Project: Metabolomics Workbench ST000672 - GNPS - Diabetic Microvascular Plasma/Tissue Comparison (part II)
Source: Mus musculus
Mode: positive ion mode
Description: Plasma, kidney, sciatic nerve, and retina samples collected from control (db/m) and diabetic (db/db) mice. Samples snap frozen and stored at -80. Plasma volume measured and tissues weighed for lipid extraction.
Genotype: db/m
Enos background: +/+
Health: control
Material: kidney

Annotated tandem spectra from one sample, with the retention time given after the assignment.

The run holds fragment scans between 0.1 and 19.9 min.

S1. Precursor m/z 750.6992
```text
715.6578  100 = C47H87O4+ (loss of H2O + NH3)
750.6938  45 = C47H92NO5+ (precursor)
425.3938  24
365.3044  21 = C23H41O3+
88.1134  14
453.4308  9 = C29H57O3+
337.2682  8
733.6827  5
732.7183  5
```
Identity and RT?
Ion C47H92NO5+, likely [M+NH4]+ of C47H88O5; structure open. Class: Glycerolipids. It comes off at 9.66 min.

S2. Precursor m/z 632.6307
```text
632.6323  100 = C42H82NO2+ (precursor)
264.2668  26 = C18H34N+
614.6201  13 = C42H80NO+ (loss of H2O)
282.2812  4 = C18H36NO+
197.0819  3
252.2702  2 = C17H34N+
602.6199  2 = C41H80NO+ (loss of CH2O)
392.3838  2
198.0846  1
```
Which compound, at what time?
Cer 18:1;O2/24:0, C42H83NO3, [M+H-H2O]+; ceramide by its class-specific fragments. It comes off at 9.92 min.

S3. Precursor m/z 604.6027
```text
604.6009  100 = C40H78NO2+ (precursor)
264.2695  26 = C18H34N+
586.5919  15 = C40H76NO+ (loss of H2O)
364.3597  3 = C24H46NO+
197.0816  3
282.2784  2 = C18H36NO+
252.2703  2 = C17H34N+
198.0849  1
574.5843  1
```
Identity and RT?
[M+H-H2O]+ of Cer 18:1;O2/22:0, C40H79NO3 (rule-based lipid annotation). Double-bond positions are not determined. It comes off at 9.58 min.

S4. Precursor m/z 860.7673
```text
860.7672  100 = C54H102NO6+ (precursor)
563.5032  30 = C36H67O4+
575.5024  22 = C37H67O4+
587.5024  22 = C38H67O4+
561.4879  20 = C36H65O4+
601.5186  17 = C39H69O4+
589.5176  10 = C38H69O4+
843.7376  7
573.4866  7 = C37H65O4+
603.5343  3 = C39H71O4+
577.5180  3 = C37H69O4+
565.5184  2 = C36H69O4+
615.5333  1 = C40H71O4+
825.7335  1 = C54H97O5+ (loss of H2O + NH3)
```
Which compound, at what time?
Ion formula C54H102NO6+; adduct and structure open. Class: Glycerolipids. It comes off at 10.29 min.

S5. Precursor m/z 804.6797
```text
804.6799  100 = C46H95NO7P+ (precursor)
184.0724  20
414.2678  4
413.2653  3 = C19H42O7P+
746.5881  2
185.0744  1
```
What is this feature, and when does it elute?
Lipid: PC O-38:0 (C46H94NO7P, [M+H]+). Only the total of carbons and double bonds is known. It comes off at 9.17 min.

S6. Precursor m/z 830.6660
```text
689.6395  100
184.0728  93
185.0751  13
198.0887  7 = C6H17NO4P+
```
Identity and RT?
Ion formula C47H93NO8P+; adduct and structure open. Class: Glycerophospholipids. It comes off at 8.91 min.

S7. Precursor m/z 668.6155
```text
633.5802  100 = C41H77O4+ (loss of H2O + NH3)
668.6201  21 = C41H82NO5+ (precursor)
369.3351  16 = C23H45O3+
339.2888  13 = C21H39O3+
```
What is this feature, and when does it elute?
Ion C41H82NO5+, likely [M+NH4]+ of C41H78O5; structure open. Class: Glycerolipids. It comes off at 8.89 min.

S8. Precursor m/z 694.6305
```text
659.5956  100 = C43H79O4+ (loss of H2O + NH3)
579.5314  50 = C37H71O4+ (loss of C6H13NO)
694.6364  33 = C43H84NO5+ (precursor)
313.2744  7 = C19H37O3+
421.3676  6 = C27H49O3+
369.3376  5 = C23H45O3+
365.3062  5 = C23H41O3+
397.3683  5 = C25H49O3+
```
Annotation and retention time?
Ion C43H84NO5+, likely [M+NH4]+ of C43H80O5; structure open. Class: Glycerolipids. It comes off at 8.94 min.

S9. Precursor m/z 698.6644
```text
663.6272  100 = C43H83O4+ (loss of H2O + NH3)
698.6659  21 = C43H88NO5+ (precursor)
425.3978  14 = C27H53O3+
313.2729  10 = C19H37O3+
453.4326  6 = C29H57O3+
```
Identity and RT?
Best ion formula, uncertain: C43H88NO5+. It comes off at 9.62 min.

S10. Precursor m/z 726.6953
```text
691.6588  100 = C45H87O4+ (loss of H2O + NH3)
453.4278  27 = C29H57O3+
726.6993  26 = C45H92NO5+ (precursor)
313.2726  19 = C19H37O3+
667.4845  14
197.0773  11
543.4844  6
708.5314  4
```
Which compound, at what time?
Level 3: DG 16:0_26:0 | C45H88O5 | [M+NH4]+. The spectrum gives chain length, not branching or attachment site. It comes off at 9.93 min.

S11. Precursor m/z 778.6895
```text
778.6828  100
743.6205  38
507.4401  28 = C32H59O4+
521.4550  17 = C33H61O4+
535.4722  17 = C34H63O4+
473.3306  12
533.4529  8 = C34H61O4+
221.0487  8
519.4388  6 = C33H59O4+
761.6329  6
184.0740  6
725.6140  4
505.4220  4 = C32H57O4+
461.2934  4
493.4279  3 = C31H57O4+
285.2421  2 = C17H33O3+
481.4246  2 = C30H57O4+
561.4946  2
491.3442  2
637.5281  2
237.0447  2
193.0163  2
```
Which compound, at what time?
Level 4: C48H92NO6+. It comes off at 9.76 min.

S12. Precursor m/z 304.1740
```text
304.1757  100 = C14H26NO6+ (precursor)
113.0606  93 = C6H9O2+ (loss of C8H17NO4)
287.1522  38
262.9834  23
88.1132  20
104.9904  11
99.0130  11
98.9760  10
111.1179  9 = C8H15+ (loss of C6H11NO6)
183.9557  7
262.1568  6
159.0708  5
175.0136  5
178.0592  5
169.0855  4 = C9H13O3+ (loss of C5H13NO3)
159.0405  4
262.9999  4
140.0374  4
220.0684  4
220.1124  4
```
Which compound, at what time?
Ion formula C14H26NO6+; adduct and structure open. It comes off at 19.45 min.

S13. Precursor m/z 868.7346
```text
868.7326  100 = C55H98NO6+ (precursor)
851.7065  12 = C55H95O6+ (loss of NH3)
575.5016  11 = C37H67O4+
595.4700  10 = C39H63O4+
571.4688  9 = C37H63O4+
573.4826  8
523.4686  4 = C33H63O4+
597.4792  3 = C38H63NO4+•
569.4594  3 = C37H61O4+
601.5154  3 = C39H69O4+
547.4728  2 = C35H63O4+
623.4986  2
521.4556  2 = C33H61O4+
549.4849  2 = C35H65O4+
809.5955  1
833.6984  1 = C55H93O5+ (loss of H2O + NH3)
810.5972  1
313.2741  1 = C19H37O3+
599.5048  1 = C39H67O4+
259.2070  1 = C18H27O+
603.5381  1
337.2711  1
685.6074  1
184.0717  1
261.2193  1
577.5112  1
```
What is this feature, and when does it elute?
Ion formula C55H98NO6+; adduct and structure open. Class: Glycerolipids. It comes off at 9.84 min.

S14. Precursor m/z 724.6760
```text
689.6432  100 = C45H85O4+ (loss of H2O + NH3)
724.6813  27 = C45H90NO5+ (precursor)
425.3978  13 = C27H53O3+
339.2881  10 = C21H39O3+
453.4295  8 = C29H57O3+
361.2729  6 = C23H37O3+
311.2583  5 = C19H35O3+
```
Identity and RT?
Ion C45H90NO5+, likely [M+NH4]+ of C45H86O5; structure open. Class: Glycerolipids. It comes off at 9.66 min.

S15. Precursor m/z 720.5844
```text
720.5835  100 = C40H83NO7P+ (precursor)
184.0733  26
579.5320  13 = C37H71O4+ (loss of C3H12NO3P)
702.7084  4
605.5508  4 = C39H73O4+ (loss of CH10NO3P)
703.7296  1
313.1436  1
```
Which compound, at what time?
[M+H]+ of PC O-32:0, C40H82NO7P (rule-based lipid annotation). It comes off at 9.70 min.

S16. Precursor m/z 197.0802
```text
197.0822  100 = C10H13O4+ (precursor)
154.0627  25 = C8H10O3+•
151.0760  13 = C9H11O2+ (loss of CH2O2)
182.0582  11 = C9H10O4+•
169.0865  11 = C9H13O3+ (loss of CO)
83.0508  9
136.0539  9
111.0434  6 = C6H7O2+ (loss of C4H6O2)
164.0462  5 = C9H8O3+•
139.0382  4 = C7H7O3+ (loss of C3H6O)
137.0620  4
107.0537  4
77.0401  4
80.0638  3
79.0568  3
155.9731  3
167.0300  3
123.0797  3 = C8H11O+ (loss of C2H2O3)
114.9503  3
155.0807  2
155.1159  2
139.0468  2
153.0564  2
109.0683  2
91.0602  2
113.0450  2
113.0332  1
94.0446  1
151.0363  1
67.0201  1
72.9401  1
163.0347  1
95.0540  1
```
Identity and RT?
Ion C10H13O4+, likely [M+H]+ of C10H12O4; structure open. It comes off at 9.48 min.
Ranked candidates for C10H12O4 [M+H]+: 2,6-dimethoxy-3,5-dimethylcyclohexa-2,5-diene-1,4-dione, COC1=C(C)C(=O)C(C)=C(OC)C1=O 0.07 | Aurantiogliocladin, COC1=C(OC)C(=O)C(C)=C(C)C1=O 0.05 | 4,5-dimethoxy-3,6-dimethylcyclohexa-3,5-diene-1,2-dione, COC1=C(C)C(=O)C(=O)C(C)=C1OC 0.04 | something else 0.84

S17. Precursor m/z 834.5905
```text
834.5967  100 = C48H85NO8P+ (precursor)
184.0728  11
649.5119  1 = C42H67NO4+•
747.5060  1
775.5148  1
208.0001  1 = C5H7NO6P+
775.5731  1
651.5161  1
776.5328  1
```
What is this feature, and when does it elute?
Ion C48H85NO8P+, likely [M+H]+ of C48H84NO8P; structure open. Class: Glycerophospholipids. It comes off at 13.54 min.

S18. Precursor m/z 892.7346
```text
892.7386  100 = C57H98NO6+ (precursor)
875.7126  11 = C57H95O6+ (loss of NH3)
595.4732  10 = C39H63O4+
599.4990  8
857.7026  6 = C57H93O5+ (loss of H2O + NH3)
597.4839  6 = C39H65O4+
619.5211  5 = C38H69NO5+•
827.6640  5
547.4689  4 = C35H63O4+
593.5157  4 = C37H69O5+
834.5910  3
573.4800  3 = C36H63NO4+•
575.3826  3
577.5189  2 = C37H69O4+
592.4989  2 = C36H66NO5+
184.0722  2
792.5566  2
575.4952  2 = C36H65NO4+•
834.6202  1
810.5947  1
621.4705  1
845.6864  1 = C55H91NO5+•
578.5095  1 = C40H66O2+•
545.4570  1 = C35H61O4+
605.5427  1 = C38H71NO4+•
337.2699  1
593.4700  1 = C35H63NO6+•
647.5087  1 = C43H67O4+
313.2672  1
597.4576  1
591.5045  1
889.8774  1
571.4825  1
833.6094  1
709.5895  1
603.5337  1 = C39H71O4+
```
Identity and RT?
Ion formula C57H98NO6+; adduct and structure open. Class: Glycerolipids. It comes off at 9.67 min.
